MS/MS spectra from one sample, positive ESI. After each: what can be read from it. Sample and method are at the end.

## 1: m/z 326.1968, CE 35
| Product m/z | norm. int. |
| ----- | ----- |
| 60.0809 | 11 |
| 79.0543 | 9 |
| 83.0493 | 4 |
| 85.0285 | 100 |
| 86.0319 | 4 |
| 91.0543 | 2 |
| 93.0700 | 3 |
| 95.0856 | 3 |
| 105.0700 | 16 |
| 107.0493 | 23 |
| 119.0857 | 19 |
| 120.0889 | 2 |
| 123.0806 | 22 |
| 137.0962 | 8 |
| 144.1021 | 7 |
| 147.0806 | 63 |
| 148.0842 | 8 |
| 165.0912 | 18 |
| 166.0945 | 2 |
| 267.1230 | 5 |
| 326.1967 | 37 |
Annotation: Level 3: CAR 10:3;O | C17H27NO5 | [M+H]+. RT = 5.9 min.
Peak formulas, by exact mass: 60.0809 C3H10N+ | 79.0543 C6H7+ | 85.0285 C4H5O2+ | 105.0700 C8H9+ | 107.0493 C7H7O+ | 119.0857 C9H11+ | 123.0806 C8H11O+ | 137.0962 C9H13O+ | 144.1021 C7H14NO2+ | 147.0806 C10H11O+ | 165.0912 C10H13O2+ | 267.1230 C14H19O5+ (loss of C3H9N) | 326.1967 C17H28NO5+ precursor

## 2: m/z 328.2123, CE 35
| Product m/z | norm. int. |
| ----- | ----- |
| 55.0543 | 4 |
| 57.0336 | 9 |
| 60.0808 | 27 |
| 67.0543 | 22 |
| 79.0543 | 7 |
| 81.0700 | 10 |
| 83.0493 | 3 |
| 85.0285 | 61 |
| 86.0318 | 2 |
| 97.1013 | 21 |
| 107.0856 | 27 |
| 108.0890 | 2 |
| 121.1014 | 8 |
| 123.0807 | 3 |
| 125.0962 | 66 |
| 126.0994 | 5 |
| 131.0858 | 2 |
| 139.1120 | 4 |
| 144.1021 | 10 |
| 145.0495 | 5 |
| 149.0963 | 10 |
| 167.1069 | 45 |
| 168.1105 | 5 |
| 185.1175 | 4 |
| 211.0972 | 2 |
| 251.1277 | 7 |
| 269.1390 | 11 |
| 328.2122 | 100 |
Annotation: CAR 10:2;O, C17H29NO5, [M+H]+; acylcarnitine by its class-specific fragments. RT = 6.7 min.
Peak formulas, by exact mass: 55.0543 C4H7+ | 57.0336 C3H5O+ | 60.0808 C3H10N+ | 67.0543 C5H7+ | 79.0543 C6H7+ | 81.0700 C6H9+ | 83.0493 C5H7O+ | 85.0285 C4H5O2+ | 97.1013 C7H13+ | 107.0856 C8H11+ | 121.1014 C9H13+ | 123.0807 C8H11O+ | 125.0962 C8H13O+ | 139.1120 C9H15O+ | 144.1021 C7H14NO2+ | 145.0495 C6H9O4+ | 149.0963 C10H13O+ | 167.1069 C10H15O2+ | 185.1175 C10H17O3+ | 251.1277 C14H19O4+ (loss of C3H11NO) | 269.1390 C14H21O5+ (loss of C3H9N) | 328.2122 C17H30NO5+ precursor

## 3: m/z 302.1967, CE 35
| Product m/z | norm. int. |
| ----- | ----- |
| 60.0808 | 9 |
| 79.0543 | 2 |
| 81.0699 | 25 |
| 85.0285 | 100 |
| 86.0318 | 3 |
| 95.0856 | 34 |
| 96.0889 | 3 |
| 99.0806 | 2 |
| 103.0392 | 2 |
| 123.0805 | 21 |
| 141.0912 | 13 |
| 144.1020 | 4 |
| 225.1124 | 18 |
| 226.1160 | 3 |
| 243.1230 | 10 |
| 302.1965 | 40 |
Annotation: [M+H]+ of CAR 8:1;O, C15H27NO5 (rule-based lipid annotation). RT = 4.9 min.
Peak formulas, by exact mass: 60.0808 C3H10N+ | 81.0699 C6H9+ | 85.0285 C4H5O2+ | 95.0856 C7H11+ | 123.0805 C8H11O+ | 141.0912 C8H13O2+ | 144.1020 C7H14NO2+ | 225.1124 C12H17O4+ (loss of C3H11NO) | 243.1230 C12H19O5+ (loss of C3H9N) | 302.1965 C15H28NO5+ precursor

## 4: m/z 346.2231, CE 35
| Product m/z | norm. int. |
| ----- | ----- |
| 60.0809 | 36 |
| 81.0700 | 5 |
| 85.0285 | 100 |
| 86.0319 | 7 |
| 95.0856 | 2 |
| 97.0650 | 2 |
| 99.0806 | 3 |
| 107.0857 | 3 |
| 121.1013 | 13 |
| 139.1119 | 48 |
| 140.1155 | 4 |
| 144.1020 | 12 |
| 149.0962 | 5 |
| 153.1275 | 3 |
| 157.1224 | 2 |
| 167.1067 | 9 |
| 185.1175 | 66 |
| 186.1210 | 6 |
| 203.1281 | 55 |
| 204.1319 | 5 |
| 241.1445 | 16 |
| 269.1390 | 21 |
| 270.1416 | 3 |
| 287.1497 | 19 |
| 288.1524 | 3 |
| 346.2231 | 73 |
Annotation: Fragments are those of a acylcarnitine. Mass fits CAR 10:1;O2, C17H31NO6, as [M+H]+. The places of the oxygens and of any double bond are not determined. RT = 6.6 min.
Peak formulas, by exact mass: 60.0809 C3H10N+ | 81.0700 C6H9+ | 85.0285 C4H5O2+ | 121.1013 C9H13+ | 139.1119 C9H15O+ | 144.1020 C7H14NO2+ | 149.0962 C10H13O+ | 167.1067 C10H15O2+ | 185.1175 C10H17O3+ | 203.1281 C10H19O4+ | 241.1445 C13H21O4+ | 269.1390 C14H21O5+ (loss of C3H11NO) | 287.1497 C14H23O6+ (loss of C3H9N) | 346.2231 C17H32NO6+ precursor

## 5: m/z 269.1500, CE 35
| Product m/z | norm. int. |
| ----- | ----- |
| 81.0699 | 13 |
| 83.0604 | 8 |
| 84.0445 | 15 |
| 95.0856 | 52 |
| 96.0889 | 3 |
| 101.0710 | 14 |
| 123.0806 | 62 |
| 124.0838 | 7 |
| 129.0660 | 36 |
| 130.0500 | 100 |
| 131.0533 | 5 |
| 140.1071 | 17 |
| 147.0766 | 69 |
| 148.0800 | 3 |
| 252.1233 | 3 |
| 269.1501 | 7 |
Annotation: Ion C13H21N2O4+, likely [M+H]+ of C13H20N2O4; structure open. Likely class: Carboxylic acids and derivatives. Estimated probability 0.75. RT = 6.4 min.
Peak formulas, by exact mass: 81.0699 C6H9+ | 83.0604 C4H7N2+ | 84.0445 C4H6NO+ | 95.0856 C7H11+ | 101.0710 C4H9N2O+ | 123.0806 C8H11O+ | 129.0660 C5H9N2O2+ | 130.0500 C5H8NO3+ | 140.1071 C8H14NO+ | 147.0766 C5H11N2O3+ | 269.1501 C13H21N2O4+ precursor

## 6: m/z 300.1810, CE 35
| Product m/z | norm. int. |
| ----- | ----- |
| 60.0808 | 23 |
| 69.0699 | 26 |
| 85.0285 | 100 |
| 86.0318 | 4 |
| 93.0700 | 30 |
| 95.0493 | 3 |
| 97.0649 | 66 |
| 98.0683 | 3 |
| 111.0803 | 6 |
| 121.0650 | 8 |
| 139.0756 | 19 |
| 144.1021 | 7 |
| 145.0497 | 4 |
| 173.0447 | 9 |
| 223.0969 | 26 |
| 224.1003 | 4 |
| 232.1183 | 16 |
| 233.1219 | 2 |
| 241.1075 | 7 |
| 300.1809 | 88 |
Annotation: Lipid: CAR 8:2;O (C15H25NO5, [M+H]+). The places of the oxygens and of any double bond are not determined. RT = 5.5 min.
Peak formulas, by exact mass: 60.0808 C3H10N+ | 69.0699 C5H9+ | 85.0285 C4H5O2+ | 93.0700 C7H9+ | 97.0649 C6H9O+ | 111.0803 C7H11O+ | 121.0650 C8H9O+ | 139.0756 C8H11O2+ | 144.1021 C7H14NO2+ | 145.0497 C6H9O4+ | 173.0447 C7H9O5+ | 223.0969 C12H15O4+ (loss of C3H11NO) | 232.1183 C10H18NO5+ (loss of C5H8) | 241.1075 C12H17O5+ (loss of C3H9N) | 300.1809 C15H26NO5+ precursor

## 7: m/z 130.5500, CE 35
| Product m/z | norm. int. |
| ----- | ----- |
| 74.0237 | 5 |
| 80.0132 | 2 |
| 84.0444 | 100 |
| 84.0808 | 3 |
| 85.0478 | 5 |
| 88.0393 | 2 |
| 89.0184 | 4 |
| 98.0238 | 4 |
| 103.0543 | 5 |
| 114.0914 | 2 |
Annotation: Not annotated. RT = 5.5 min

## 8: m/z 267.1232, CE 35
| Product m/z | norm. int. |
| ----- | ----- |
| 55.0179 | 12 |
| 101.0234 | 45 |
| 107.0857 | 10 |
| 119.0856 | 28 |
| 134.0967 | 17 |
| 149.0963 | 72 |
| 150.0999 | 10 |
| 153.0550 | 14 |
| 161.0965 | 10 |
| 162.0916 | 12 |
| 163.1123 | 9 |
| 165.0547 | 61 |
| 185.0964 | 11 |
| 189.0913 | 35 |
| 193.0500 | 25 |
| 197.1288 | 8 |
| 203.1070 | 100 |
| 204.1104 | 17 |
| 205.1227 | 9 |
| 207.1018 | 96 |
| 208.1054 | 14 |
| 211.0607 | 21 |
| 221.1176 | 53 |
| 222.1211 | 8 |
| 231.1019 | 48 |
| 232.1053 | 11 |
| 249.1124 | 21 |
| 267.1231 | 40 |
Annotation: Best ion formula, uncertain: C14H19O5+. Estimated probability 0.79. RT = 6.6 min.
Peak formulas, by exact mass: 55.0179 C3H3O+ | 101.0234 C4H5O3+ | 107.0857 C8H11+ | 119.0856 C9H11+ | 149.0963 C10H13O+ | 153.0550 C8H9O3+ | 161.0965 C11H13O+ | 163.1123 C11H15O+ | 165.0547 C9H9O3+ | 185.0964 C13H13O+ (loss of CH6O4) | 189.0913 C12H13O2+ (loss of C2H6O3) | 193.0500 C10H9O4+ (loss of C4H10O) | 203.1070 C13H15O2+ (loss of CH2O2 + H2O) | 205.1227 C13H17O2+ (loss of CH2O3) | 207.1018 C12H15O3+ (loss of C2H4O2) | 211.0607 C10H11O5+ (loss of C4H8) | 221.1176 C13H17O3+ (loss of CH2O2) | 231.1019 C14H15O3+ (loss of 2 H2O) | 249.1124 C14H17O4+ (loss of H2O) | 267.1231 C14H19O5+ precursor

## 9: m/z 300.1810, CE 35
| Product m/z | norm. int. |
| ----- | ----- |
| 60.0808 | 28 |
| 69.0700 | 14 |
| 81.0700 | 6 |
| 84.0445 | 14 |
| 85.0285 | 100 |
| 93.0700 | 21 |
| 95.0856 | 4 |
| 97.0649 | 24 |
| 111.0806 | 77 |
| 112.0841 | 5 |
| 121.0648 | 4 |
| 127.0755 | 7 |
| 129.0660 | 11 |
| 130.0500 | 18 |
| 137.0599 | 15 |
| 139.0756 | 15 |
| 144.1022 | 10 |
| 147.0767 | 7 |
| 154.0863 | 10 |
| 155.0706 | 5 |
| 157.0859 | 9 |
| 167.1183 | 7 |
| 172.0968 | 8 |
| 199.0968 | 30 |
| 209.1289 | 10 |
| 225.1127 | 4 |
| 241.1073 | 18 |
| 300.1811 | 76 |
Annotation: Lipid: CAR 8:2;O (C15H25NO5, [M+H]+). The places of the oxygens and of any double bond are not determined. RT = 4.7 min.
Peak formulas, by exact mass: 60.0808 C3H10N+ | 69.0700 C5H9+ | 81.0700 C6H9+ | 84.0445 C4H6NO+ | 85.0285 C4H5O2+ | 93.0700 C7H9+ | 95.0856 C7H11+ | 97.0649 C6H9O+ | 111.0806 C7H11O+ | 127.0755 C7H11O2+ | 130.0500 C5H8NO3+ | 137.0599 C8H9O2+ | 139.0756 C8H11O2+ | 144.1022 C7H14NO2+ | 154.0863 C8H12NO2+ | 155.0706 C8H11O3+ | 157.0859 C8H13O3+ | 172.0968 C8H14NO3+ | 199.0968 C10H15O4+ | 241.1073 C12H17O5+ (loss of C3H9N) | 300.1811 C15H26NO5+ precursor

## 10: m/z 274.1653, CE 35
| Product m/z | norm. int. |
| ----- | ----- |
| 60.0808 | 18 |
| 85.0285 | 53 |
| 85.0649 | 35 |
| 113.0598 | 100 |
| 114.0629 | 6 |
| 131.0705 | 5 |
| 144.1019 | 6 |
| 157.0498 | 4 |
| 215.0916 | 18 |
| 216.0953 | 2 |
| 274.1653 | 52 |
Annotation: Level 3: CAR 6:1;O | C13H23NO5 | [M+H]+. RT = 3.5 min.
Peak formulas, by exact mass: 60.0808 C3H10N+ | 85.0285 C4H5O2+ | 85.0649 C5H9O+ | 113.0598 C6H9O2+ | 131.0705 C6H11O3+ | 144.1019 C7H14NO2+ | 215.0916 C10H15O5+ (loss of C3H9N) | 274.1653 C13H24NO5+ precursor

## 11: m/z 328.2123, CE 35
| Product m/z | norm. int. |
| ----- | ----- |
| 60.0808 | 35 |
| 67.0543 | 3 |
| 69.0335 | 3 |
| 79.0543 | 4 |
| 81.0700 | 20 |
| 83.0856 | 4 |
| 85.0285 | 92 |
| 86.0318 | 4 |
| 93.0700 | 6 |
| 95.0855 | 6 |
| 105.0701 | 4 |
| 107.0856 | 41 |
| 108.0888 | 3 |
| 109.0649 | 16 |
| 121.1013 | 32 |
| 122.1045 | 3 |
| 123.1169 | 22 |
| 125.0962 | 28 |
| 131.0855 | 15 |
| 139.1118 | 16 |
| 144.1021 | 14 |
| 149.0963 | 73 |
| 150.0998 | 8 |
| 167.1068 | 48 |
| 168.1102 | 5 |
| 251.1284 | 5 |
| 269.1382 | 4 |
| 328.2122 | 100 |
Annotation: Level 3: CAR 10:2;O | C17H29NO5 | [M+H]+. RT = 6.1 min.
Peak formulas, by exact mass: 60.0808 C3H10N+ | 79.0543 C6H7+ | 81.0700 C6H9+ | 83.0856 C6H11+ | 85.0285 C4H5O2+ | 93.0700 C7H9+ | 95.0855 C7H11+ | 105.0701 C8H9+ | 107.0856 C8H11+ | 109.0649 C7H9O+ | 121.1013 C9H13+ | 123.1169 C9H15+ | 125.0962 C8H13O+ | 131.0855 C10H11+ | 139.1118 C9H15O+ | 144.1021 C7H14NO2+ | 149.0963 C10H13O+ | 167.1068 C10H15O2+ | 251.1284 C14H19O4+ (loss of C3H11NO) | 328.2122 C17H30NO5+ precursor

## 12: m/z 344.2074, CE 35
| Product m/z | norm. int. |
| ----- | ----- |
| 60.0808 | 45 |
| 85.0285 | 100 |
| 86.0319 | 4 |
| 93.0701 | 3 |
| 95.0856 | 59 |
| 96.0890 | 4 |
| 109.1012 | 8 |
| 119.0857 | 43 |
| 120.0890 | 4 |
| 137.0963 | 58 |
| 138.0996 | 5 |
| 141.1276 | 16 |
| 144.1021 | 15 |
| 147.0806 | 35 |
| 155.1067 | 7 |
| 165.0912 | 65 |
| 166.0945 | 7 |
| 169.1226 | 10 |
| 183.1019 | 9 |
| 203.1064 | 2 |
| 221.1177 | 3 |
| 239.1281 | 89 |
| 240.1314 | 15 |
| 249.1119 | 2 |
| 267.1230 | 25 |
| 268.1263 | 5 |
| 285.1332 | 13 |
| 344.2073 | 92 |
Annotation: Fragments are those of a acylcarnitine. Mass fits CAR 10:2;O2, C17H29NO6, as [M+H]+. RT = 6.4 min.
Peak formulas, by exact mass: 60.0808 C3H10N+ | 85.0285 C4H5O2+ | 95.0856 C7H11+ | 109.1012 C8H13+ | 119.0857 C9H11+ | 137.0963 C9H13O+ | 141.1276 C9H17O+ | 144.1021 C7H14NO2+ | 147.0806 C10H11O+ | 155.1067 C9H15O2+ | 165.0912 C10H13O2+ | 169.1226 C10H17O2+ | 183.1019 C10H15O3+ | 239.1281 C13H19O4+ | 267.1230 C14H19O5+ (loss of C3H11NO) | 285.1332 C14H21O6+ (loss of C3H9N) | 344.2073 C17H30NO6+ precursor

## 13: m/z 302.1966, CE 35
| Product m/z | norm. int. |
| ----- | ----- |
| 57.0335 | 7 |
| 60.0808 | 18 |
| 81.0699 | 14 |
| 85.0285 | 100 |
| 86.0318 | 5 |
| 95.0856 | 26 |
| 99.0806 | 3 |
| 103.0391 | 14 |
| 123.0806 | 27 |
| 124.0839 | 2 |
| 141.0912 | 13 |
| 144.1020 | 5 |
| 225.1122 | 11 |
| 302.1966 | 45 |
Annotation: acylcarnitine; CAR 8:1;O; C15H27NO5; [M+H]+. RT = 4.4 min.
Peak formulas, by exact mass: 57.0335 C3H5O+ | 60.0808 C3H10N+ | 81.0699 C6H9+ | 85.0285 C4H5O2+ | 95.0856 C7H11+ | 103.0391 C4H7O3+ | 123.0806 C8H11O+ | 141.0912 C8H13O2+ | 144.1020 C7H14NO2+ | 225.1122 C12H17O4+ (loss of C3H11NO) | 302.1966 C15H28NO5+ precursor

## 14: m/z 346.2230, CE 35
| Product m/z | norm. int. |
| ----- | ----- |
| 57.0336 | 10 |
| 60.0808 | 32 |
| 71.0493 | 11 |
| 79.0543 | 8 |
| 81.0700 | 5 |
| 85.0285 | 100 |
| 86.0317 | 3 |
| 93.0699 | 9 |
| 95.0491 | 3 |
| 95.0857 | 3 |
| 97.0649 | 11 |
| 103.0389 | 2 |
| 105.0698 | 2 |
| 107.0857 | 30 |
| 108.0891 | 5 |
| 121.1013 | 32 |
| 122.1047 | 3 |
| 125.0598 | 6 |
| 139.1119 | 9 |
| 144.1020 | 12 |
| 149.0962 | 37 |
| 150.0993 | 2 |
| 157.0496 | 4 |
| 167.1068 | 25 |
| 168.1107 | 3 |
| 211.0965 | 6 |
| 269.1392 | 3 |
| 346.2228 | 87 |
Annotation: Level 3: CAR 10:1;O2 | C17H31NO6 | [M+H]+. Only the carbons, unsaturation and extra oxygens of the chain are known. RT = 5.2 min.
Peak formulas, by exact mass: 57.0336 C3H5O+ | 60.0808 C3H10N+ | 71.0493 C4H7O+ | 79.0543 C6H7+ | 81.0700 C6H9+ | 85.0285 C4H5O2+ | 93.0699 C7H9+ | 97.0649 C6H9O+ | 107.0857 C8H11+ | 121.1013 C9H13+ | 125.0598 C7H9O2+ | 139.1119 C9H15O+ | 144.1020 C7H14NO2+ | 149.0962 C10H13O+ | 167.1068 C10H15O2+ | 346.2228 C17H32NO6+ precursor

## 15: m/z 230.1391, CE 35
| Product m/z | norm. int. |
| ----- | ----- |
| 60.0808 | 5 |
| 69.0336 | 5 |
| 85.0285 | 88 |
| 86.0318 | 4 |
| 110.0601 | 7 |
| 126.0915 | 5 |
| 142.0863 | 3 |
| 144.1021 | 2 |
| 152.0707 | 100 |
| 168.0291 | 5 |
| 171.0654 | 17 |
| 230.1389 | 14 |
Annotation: acylcarnitine; CAR 4:1; C11H19NO4; [M+H]+. RT = 3.6 min.
Peak formulas, by exact mass: 60.0808 C3H10N+ | 69.0336 C4H5O+ | 85.0285 C4H5O2+ | 110.0601 C6H8NO+ | 126.0915 C7H12NO+ | 152.0707 C8H10NO2+ (loss of C3H10O2) | 171.0654 C8H11O4+ (loss of C3H9N) | 230.1389 C11H20NO4+ precursor

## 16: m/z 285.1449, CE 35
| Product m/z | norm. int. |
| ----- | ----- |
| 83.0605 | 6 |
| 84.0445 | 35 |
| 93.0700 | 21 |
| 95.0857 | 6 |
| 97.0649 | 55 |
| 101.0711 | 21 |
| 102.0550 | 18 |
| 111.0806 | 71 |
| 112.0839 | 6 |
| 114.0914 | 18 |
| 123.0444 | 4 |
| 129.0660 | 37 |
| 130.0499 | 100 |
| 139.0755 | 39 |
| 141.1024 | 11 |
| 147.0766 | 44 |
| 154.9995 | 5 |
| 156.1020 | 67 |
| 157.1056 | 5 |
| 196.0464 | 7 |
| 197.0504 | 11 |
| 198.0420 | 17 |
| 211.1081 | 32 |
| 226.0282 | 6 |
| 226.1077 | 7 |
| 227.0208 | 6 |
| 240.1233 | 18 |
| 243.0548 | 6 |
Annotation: Composition C13H21N2O5+; not identified further. Estimated probability 0.99. RT = 4.4 min.
Peak formulas, by exact mass: 83.0605 C4H7N2+ | 84.0445 C4H6NO+ | 93.0700 C7H9+ | 95.0857 C7H11+ | 97.0649 C6H9O+ | 101.0711 C4H9N2O+ | 102.0550 C4H8NO2+ | 111.0806 C7H11O+ | 114.0914 C6H12NO+ | 123.0444 C7H7O2+ | 129.0660 C5H9N2O2+ | 130.0499 C5H8NO3+ | 139.0755 C8H11O2+ | 141.1024 C7H13N2O+ | 147.0766 C5H11N2O3+ | 156.1020 C8H14NO2+ | 211.1081 C10H15N2O3+ (loss of C3H6O2) | 226.1077 C11H16NO4+ (loss of C2H5NO) | 240.1233 C12H18NO4+ (loss of CH3NO)

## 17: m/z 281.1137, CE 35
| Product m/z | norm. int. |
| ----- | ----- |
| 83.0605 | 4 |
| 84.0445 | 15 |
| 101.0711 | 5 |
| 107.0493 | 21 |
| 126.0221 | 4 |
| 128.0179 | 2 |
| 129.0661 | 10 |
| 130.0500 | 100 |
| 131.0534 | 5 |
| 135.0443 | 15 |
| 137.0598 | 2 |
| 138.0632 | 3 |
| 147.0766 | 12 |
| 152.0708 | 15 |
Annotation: Level 3: related to the [M+H]+ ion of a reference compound, NC(=O)CCC(NC(=O)CCc1ccccc1)C(=O)O, with +O -CH2 (+1.9793 Da). 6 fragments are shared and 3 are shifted. That gives C13H16N2O5 ([M+H]+). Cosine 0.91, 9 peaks. RT = 4.3 min.
Peak formulas, by exact mass: 83.0605 C4H7N2+ | 84.0445 C4H6NO+ | 101.0711 C4H9N2O+ | 107.0493 C7H7O+ | 129.0661 C5H9N2O2+ | 130.0500 C5H8NO3+ | 135.0443 C8H7O2+ | 147.0766 C5H11N2O3+ | 152.0708 C8H10NO2+

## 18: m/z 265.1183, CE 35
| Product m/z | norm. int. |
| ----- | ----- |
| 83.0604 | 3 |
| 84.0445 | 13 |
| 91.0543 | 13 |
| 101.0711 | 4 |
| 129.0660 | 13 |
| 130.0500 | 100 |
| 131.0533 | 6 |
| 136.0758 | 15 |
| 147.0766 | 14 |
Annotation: [M+H]+, C13H16N2O4, NC(=O)CCC(NC(=O)Cc1ccccc1)C(=O)O, Phenylacetylglutamine [level 2]. RT = 5.2 min.
Peak formulas, by exact mass: 83.0604 C4H7N2+ | 84.0445 C4H6NO+ | 91.0543 C7H7+ benzyl/tropylium | 101.0711 C4H9N2O+ | 129.0660 C5H9N2O2+ | 130.0500 C5H8NO3+ from *C(CCC(N)=O)C(=O)O | 136.0758 C8H10NO+ from *NC(=O)Cc1ccccc1 | 147.0766 C5H11N2O3+ from *NC(CCC(N)=O)C(=O)O

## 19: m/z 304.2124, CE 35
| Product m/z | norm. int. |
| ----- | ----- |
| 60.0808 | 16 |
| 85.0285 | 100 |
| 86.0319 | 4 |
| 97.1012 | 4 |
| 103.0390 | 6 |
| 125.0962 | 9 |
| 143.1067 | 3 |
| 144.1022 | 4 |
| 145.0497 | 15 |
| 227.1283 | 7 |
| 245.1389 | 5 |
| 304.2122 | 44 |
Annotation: [M+H]+ of CAR 8:0;O, C15H29NO5 (rule-based lipid annotation). RT = 6.5 min.
Peak formulas, by exact mass: 60.0808 C3H10N+ | 85.0285 C4H5O2+ | 103.0390 C4H7O3+ | 125.0962 C8H13O+ | 145.0497 C6H9O4+ | 227.1283 C12H19O4+ (loss of C3H11NO) | 245.1389 C12H21O5+ (loss of C3H9N) | 304.2122 C15H30NO5+ precursor

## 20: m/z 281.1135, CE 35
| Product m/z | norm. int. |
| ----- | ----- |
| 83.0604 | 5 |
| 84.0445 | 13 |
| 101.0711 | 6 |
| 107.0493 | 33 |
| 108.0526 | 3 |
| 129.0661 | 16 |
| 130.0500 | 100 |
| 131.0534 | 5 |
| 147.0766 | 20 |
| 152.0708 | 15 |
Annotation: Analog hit: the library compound | NC(=O)CCC(NC(=O)CCc1ccccc1)C(=O)O | [M+H]+ | delta +1.9793 | +O -CH2. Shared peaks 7, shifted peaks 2. So [M+H]+ of C13H16N2O5. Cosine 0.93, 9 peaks. RT = 3.8 min.
Peak formulas, by exact mass: 83.0604 C4H7N2+ | 84.0445 C4H6NO+ | 101.0711 C4H9N2O+ | 107.0493 C7H7O+ | 129.0661 C5H9N2O2+ | 130.0500 C5H8NO3+ | 147.0766 C5H11N2O3+ | 152.0708 C8H10NO2+

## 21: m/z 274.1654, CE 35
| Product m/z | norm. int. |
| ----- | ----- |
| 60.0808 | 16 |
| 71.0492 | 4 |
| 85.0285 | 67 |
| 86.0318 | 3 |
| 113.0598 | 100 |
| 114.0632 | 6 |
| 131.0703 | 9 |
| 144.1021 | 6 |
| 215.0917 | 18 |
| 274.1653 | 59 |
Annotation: CAR 6:1;O, C13H23NO5, [M+H]+; acylcarnitine by its class-specific fragments. RT = 4.0 min.
Peak formulas, by exact mass: 60.0808 C3H10N+ | 71.0492 C4H7O+ | 85.0285 C4H5O2+ | 113.0598 C6H9O2+ | 131.0703 C6H11O3+ | 144.1021 C7H14NO2+ | 215.0917 C10H15O5+ (loss of C3H9N) | 274.1653 C13H24NO5+ precursor

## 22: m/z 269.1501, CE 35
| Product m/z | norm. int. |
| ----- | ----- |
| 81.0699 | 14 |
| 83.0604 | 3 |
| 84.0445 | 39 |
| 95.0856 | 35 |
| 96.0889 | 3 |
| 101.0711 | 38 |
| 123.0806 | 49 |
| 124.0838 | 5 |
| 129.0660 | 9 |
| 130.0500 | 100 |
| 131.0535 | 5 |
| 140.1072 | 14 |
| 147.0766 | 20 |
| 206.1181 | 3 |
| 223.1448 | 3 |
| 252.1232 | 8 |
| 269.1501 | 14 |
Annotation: Ion C13H21N2O4+, likely [M+H]+ of C13H20N2O4; structure open. Estimated probability 0.75. RT = 4.0 min.
Peak formulas, by exact mass: 81.0699 C6H9+ | 84.0445 C4H6NO+ | 95.0856 C7H11+ | 101.0711 C4H9N2O+ | 123.0806 C8H11O+ | 129.0660 C5H9N2O2+ | 130.0500 C5H8NO3+ | 140.1072 C8H14NO+ | 147.0766 C5H11N2O3+ | 252.1232 C13H18NO4+ (loss of NH3) | 269.1501 C13H21N2O4+ precursor

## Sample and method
Instrument: Thermo Orbitrap Exploris 480
Run type: pooled QC
Sample: sample source: Solvent Mixture; chromatography: Reversed phase; ACQUITY UPLC HSS C18 (100 x 2.1mm,1.8um); material: Urine
Title: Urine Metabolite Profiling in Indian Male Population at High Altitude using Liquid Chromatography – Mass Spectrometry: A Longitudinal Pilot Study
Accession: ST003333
